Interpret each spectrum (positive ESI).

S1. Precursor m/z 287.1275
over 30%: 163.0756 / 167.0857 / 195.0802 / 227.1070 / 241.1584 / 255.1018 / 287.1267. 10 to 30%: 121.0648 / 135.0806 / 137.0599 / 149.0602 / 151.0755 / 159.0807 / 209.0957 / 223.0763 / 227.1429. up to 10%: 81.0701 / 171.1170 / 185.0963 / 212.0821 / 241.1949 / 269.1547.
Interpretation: Ion C17H19O4+, likely [M+H]+ of C17H18O4; structure open. RT = 3.6 min

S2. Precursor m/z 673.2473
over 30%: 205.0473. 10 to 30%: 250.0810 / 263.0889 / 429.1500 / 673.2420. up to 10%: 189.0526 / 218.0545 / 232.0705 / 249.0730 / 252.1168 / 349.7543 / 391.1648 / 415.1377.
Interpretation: Ion C32H42NaO14+, likely [M+Na]+ of C32H42O14; structure open. RT = 3.2 min.
Chance of each structure for C32H42O14 [M+Na]+: COc1cc(C(O)C(CO)Oc2c(OC)cc(C(O)C(CO)Oc3c(OC)cc(CC(O)CO)cc3OC)cc2OC)ccc1O 0.34 | COc1cc(C(O)C(CO)Oc2c(OC)cc(C(O)C(CO)Oc3c(OC)cc(C(C)O)cc3OC)cc2OC)cc(OC)c1O (in silico) 0.05 | other 0.61

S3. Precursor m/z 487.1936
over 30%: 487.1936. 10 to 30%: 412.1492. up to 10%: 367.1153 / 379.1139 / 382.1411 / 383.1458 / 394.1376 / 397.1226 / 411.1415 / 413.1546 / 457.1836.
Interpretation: Ion C24H32NaO9+, likely [M+Na]+ of C24H32O9; structure open. RT = 3.4 min.
Chance of each structure for C24H32O9 [M+Na]+: COc1cc(C2Oc3c(OC)cc(CCCO)cc3C2CO)cc(OC)c1OC(CO)CO 0.49 | COc1cc(CC=Cc2cc(OC)c(OCC(O)CO)c(OC)c2)ccc1OCC(O)CO 0.06 | COc1cc(C2Oc3c(OC)cc(CCCO)cc3C2CO)cc(CO)c1OC(CO)CO 0.04 | other 0.41

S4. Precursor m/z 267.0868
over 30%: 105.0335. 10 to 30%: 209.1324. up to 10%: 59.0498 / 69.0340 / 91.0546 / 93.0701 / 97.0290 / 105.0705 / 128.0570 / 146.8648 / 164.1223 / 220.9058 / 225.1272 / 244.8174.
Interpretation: Composition C13H15O6+; not identified further. RT = 3.7 min

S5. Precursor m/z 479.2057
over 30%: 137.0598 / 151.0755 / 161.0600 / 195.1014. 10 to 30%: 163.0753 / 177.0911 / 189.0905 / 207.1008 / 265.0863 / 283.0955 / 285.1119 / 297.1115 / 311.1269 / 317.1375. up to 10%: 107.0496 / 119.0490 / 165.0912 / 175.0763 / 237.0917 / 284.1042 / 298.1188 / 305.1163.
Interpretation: Tentative composition C28H31O7+. RT = 3.6 min

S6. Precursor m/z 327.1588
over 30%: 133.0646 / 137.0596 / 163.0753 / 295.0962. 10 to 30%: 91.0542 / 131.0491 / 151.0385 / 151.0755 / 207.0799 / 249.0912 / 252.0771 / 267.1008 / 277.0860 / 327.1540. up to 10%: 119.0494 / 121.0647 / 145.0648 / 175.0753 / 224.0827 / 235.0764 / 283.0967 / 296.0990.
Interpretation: Composition C20H23O4+; not identified further. RT = 3.4 min.
Chance of each structure: CC=Cc1cc(OC)c2c(c1)C(C)C(c1ccc(O)c(OC)c1)O2 as [M+H]+ 0.07 | Secoisolariciresinol, COc1cc(CC(CO)C(CO)Cc2ccc(O)c(OC)c2)ccc1O as [M+H-2H2O]+ 0.03 | other 0.90

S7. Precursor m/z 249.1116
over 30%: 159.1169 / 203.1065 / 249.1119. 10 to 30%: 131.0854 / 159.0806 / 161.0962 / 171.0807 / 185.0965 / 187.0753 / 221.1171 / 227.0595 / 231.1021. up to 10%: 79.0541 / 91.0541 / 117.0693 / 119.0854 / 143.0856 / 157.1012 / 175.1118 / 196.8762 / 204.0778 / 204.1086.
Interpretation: Composition C14H17O4+; not identified further. RT = 3.1 min.
Chance of each structure for C14H16O4 [M+H]+: Gelastatin B, CC=CC=CC=C1C=C(CCC(=O)O)C(=O)OC1 0.15 | Dykellic acid, C=C1C=C(CCC(=O)O)C(=O)OC1C=CC=CC 0.15 | other 0.70

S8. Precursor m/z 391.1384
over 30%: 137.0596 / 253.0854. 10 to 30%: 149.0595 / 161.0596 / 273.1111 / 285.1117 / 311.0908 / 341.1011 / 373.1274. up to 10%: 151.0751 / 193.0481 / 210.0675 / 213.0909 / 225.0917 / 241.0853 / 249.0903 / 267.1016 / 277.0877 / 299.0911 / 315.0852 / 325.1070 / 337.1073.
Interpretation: Ion C20H23O8+, likely [M+H]+ of C20H22O8; structure open. RT = 3.0 min.
Chance of each structure for C20H22O8 [M+H]+: COc1cc(C2Oc3c(OC)cc(C(=O)C(O)CO)cc3C2CO)ccc1O 0.14 | other 0.86

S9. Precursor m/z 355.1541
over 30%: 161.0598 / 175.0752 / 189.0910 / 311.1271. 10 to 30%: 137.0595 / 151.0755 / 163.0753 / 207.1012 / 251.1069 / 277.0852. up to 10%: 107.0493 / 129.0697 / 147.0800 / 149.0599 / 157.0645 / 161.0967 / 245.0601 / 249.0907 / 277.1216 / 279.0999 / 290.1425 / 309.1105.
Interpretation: Composition C21H23O5+; not identified further. RT = 3.2 min

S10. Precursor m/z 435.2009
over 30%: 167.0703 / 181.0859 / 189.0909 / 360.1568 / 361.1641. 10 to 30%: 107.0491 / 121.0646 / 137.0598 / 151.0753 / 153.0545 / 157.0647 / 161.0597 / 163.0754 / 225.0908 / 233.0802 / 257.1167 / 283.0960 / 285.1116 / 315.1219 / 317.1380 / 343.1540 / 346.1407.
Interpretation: Composition C23H31O8+; not identified further. RT = 3.4 min

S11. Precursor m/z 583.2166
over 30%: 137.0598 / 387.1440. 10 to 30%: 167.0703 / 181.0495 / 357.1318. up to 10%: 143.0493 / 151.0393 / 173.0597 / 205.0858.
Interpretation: Composition C31H35O11+; not identified further. RT = 3.7 min

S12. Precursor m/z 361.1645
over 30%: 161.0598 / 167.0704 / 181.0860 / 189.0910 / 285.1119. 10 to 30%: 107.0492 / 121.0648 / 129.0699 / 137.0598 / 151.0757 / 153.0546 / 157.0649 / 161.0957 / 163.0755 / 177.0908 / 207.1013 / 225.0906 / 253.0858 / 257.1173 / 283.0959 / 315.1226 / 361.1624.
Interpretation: Composition C20H25O6+; not identified further. RT = 3.3 min

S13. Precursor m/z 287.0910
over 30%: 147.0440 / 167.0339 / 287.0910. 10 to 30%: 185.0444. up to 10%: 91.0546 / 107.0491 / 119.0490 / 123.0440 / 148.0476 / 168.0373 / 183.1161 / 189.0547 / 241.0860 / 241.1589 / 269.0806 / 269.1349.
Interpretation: C16H14O5, seen as [M+H]+. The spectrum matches Sakuranetin, O(C)c1cc(O)c2c(c1)OC(c1ccc(O)cc1)CC2=O (MSI level 2). RT = 3.3 min

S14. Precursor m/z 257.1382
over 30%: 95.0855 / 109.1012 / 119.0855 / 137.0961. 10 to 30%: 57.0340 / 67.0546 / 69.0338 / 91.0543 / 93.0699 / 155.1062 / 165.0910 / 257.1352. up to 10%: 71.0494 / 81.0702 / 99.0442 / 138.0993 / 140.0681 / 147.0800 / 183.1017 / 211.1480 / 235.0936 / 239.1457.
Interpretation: Composition C13H21O5+; not identified further. RT = 3.4 min

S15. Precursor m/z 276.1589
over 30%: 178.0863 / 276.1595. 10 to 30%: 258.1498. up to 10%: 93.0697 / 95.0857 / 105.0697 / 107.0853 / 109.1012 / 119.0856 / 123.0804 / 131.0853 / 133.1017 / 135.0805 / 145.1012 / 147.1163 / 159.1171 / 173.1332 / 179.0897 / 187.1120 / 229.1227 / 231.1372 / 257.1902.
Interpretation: Composition C16H22NO3+; not identified further. RT = 3.6 min

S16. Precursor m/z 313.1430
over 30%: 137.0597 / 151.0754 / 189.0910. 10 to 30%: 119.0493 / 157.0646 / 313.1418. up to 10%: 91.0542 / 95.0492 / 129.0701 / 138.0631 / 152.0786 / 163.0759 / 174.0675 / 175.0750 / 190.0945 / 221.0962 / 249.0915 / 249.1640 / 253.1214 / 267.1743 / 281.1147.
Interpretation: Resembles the [M+H-H2O]+ spectrum of 1-(4-hydroxy-3-methoxyphenyl)-6-methoxy-2,3-dimethyl-3,4-dihydro-1H-naphthalene-2,7-diol (COc1cc(C2c3cc(O)c(OC)cc3CC(C)C2(C)O)ccc1O, m/z 327.1591); the precursor differs by -CH2. Ion formula C19H21O4+. Treat the relationship as a lead only. RT = 3.6 min

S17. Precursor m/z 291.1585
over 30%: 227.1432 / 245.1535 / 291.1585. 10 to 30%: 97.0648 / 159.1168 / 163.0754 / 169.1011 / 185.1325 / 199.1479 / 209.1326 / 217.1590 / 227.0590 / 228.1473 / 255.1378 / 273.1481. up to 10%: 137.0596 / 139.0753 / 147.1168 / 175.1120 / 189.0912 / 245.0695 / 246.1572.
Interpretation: Ion C17H23O4+, likely [M+H]+ of C17H22O4; structure open. RT = 3.3 min

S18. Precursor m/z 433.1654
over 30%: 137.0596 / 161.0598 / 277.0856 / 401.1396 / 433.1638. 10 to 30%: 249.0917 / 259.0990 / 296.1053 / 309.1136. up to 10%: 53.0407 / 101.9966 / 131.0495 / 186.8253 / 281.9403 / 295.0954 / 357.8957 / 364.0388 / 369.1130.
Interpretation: Composition C26H25O6+; not identified further. RT = 3.2 min

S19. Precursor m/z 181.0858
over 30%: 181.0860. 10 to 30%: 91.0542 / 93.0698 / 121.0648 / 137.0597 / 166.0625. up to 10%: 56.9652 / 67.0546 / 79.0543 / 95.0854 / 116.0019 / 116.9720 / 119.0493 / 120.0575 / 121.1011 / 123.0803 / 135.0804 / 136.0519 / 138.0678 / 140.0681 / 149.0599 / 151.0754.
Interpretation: Composition C10H13O3+; not identified further. RT = 3.4 min

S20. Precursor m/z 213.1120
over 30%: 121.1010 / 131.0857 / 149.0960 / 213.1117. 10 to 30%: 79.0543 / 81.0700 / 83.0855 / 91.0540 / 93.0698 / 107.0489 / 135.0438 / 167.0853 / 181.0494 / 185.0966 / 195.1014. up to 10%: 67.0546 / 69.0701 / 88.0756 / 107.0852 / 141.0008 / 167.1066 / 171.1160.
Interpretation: Composition C11H17O4+; not identified further. RT = 3.4 min

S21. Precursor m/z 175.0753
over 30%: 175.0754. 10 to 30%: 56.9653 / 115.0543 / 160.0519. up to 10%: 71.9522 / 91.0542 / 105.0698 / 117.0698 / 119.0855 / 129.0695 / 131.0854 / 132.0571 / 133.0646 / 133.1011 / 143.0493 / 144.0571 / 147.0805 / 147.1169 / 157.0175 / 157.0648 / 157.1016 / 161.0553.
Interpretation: Composition C11H11O2+; not identified further. RT = 3.2 min

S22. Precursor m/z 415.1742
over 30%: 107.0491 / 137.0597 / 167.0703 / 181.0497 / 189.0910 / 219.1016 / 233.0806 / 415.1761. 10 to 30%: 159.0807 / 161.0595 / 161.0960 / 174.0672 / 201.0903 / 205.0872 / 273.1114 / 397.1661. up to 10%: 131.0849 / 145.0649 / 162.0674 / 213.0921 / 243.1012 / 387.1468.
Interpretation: Composition C23H27O7+; not identified further. RT = 3.5 min

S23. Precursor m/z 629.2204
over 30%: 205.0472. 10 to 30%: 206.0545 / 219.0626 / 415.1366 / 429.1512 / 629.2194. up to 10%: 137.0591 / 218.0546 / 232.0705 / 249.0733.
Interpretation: Ion C30H38NaO13+, likely [M+Na]+ of C30H38O13; structure open. RT = 3.3 min.
Chance of each structure for C30H38O13 [M+Na]+: COc1cc(C(O)C(CO)Oc2c(OC)cc(C(O)C(CO)Oc3c(OC)cc(CO)cc3OC)cc2OC)ccc1O (in silico) 0.19 | other 0.81

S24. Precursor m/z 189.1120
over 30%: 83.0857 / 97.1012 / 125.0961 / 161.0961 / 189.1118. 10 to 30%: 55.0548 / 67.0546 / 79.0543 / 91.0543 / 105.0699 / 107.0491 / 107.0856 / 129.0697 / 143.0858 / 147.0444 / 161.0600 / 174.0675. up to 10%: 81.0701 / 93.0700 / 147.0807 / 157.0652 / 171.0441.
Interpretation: Ion C9H17O4+, likely [M+H]+ of C9H16O4; structure open. RT = 3.1 min.
Chance of each structure for C9H16O4 [M+H]+: Azelaic acid, O=C(O)CCCCCCCC(=O)O 0.48 | 3-ethylheptanedioic acid, CCC(CCCC(=O)O)CC(=O)O 0.03 | 3,4-dimethylheptanedioic acid, CC(CCC(=O)O)C(C)CC(=O)O 0.03 | other 0.46

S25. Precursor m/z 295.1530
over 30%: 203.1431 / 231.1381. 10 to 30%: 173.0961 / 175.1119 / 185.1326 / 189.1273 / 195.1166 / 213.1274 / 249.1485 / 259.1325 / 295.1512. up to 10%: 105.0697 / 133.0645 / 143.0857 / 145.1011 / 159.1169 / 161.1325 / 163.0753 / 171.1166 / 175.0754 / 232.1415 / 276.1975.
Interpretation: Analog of 5,8-Dihydroxy-3,5,8-trimethyl-4a,5,6,7,7a,8,9,9a-octahydroazuleno[6,5-b]furan-2(4H)-one (CC1=C2CC3C(CCC3(C)O)C(C)(O)CC2OC1=O); mass difference +27.9949, +CO. Formula C16H22O5, [M+H]+. Treat the relationship as a lead only. RT = 3.5 min

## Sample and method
Source given for the study: C57BL/6N
Acquired on: Q Exactive
Time: surgery
Material: rodent bedding
Extract: methanol-water (1:1)
Method: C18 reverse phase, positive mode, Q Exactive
Latitude and longitude as deposited: 42.06 N, 87.67 W
Data set: ONR Primary - Stool
MassIVE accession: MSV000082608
